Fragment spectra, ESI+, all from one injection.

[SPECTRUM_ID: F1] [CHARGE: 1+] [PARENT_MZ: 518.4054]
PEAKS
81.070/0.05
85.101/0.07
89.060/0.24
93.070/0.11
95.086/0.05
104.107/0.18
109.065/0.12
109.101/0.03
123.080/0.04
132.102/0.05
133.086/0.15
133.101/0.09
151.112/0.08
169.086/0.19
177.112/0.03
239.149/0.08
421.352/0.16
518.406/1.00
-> Fragment formulas: 421.352 C23H49O6+, 239.149 C10H23O6+, 169.086 C9H13O3+, 151.112 C10H15O+, 109.065 C7H9O+, 93.070 C7H9+. The ion is C28H56NO7+. Confidence 0.91. Elutes at 703 s.

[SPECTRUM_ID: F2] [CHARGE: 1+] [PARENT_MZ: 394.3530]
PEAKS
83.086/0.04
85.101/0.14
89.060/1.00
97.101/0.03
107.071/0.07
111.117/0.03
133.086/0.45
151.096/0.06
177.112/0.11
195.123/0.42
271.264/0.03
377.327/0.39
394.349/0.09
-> Assigned ions: 377.327 C21H45O5+, 195.123 C8H19O5+, 107.071 C4H11O3+, 85.101 C6H13+. C21H48NO5+; most likely C21H44O5 as [M+NH4]+. No structure assigned. Likely class: Organooxygen compounds. Confidence 0.94. Elutes at 673 s.
Candidates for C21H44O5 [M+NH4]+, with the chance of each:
2-[2-[2-(2-tridecoxyethoxy)ethoxy]ethoxy]ethanol, CCCCCCCCCCCCCOCCOCCOCCOCCO (0.13)
2-[2-[2-(2-tridecan-7-yloxyethoxy)ethoxy]ethoxy]ethanol, CCCCCCC(CCCCCC)OCCOCCOCCOCCO (0.06)
CCCCCCCCCCCC(C)OCCOCCOCCOCCO (in silico) (0.04)
not listed (0.77)

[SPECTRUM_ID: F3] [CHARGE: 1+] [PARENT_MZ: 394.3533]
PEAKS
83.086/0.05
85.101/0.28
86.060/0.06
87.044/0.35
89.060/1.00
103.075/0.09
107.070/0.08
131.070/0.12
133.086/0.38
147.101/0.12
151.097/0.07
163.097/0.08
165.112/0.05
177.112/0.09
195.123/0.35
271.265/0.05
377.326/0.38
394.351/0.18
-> Fragments: 377.326 C21H45O5+, 195.123 C8H19O5+, 87.044 C4H7O2+. C21H48NO5+; most likely C21H44O5 as [M+NH4]+. No structure assigned. Likely class: Organooxygen compounds. Confidence 0.94. Elutes at 688 s.
Candidates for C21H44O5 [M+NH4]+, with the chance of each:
2-[2-[2-(2-tridecoxyethoxy)ethoxy]ethoxy]ethanol, CCCCCCCCCCCCCOCCOCCOCCOCCO (0.27)
CCCCCCCCCCCCOCCCOCCOCCOCCO (in silico) (0.04)
not listed (0.69)

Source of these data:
Source given for the study: environmental samples
Mass spectrometer: Q Exactive
Preparation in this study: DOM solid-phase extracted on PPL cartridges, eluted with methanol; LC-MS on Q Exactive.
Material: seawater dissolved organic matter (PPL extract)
Setting: water depth 18 m
Extract: PPL solid-phase extraction, methanol
Title: DOM - Patagonia Fjord
Accession: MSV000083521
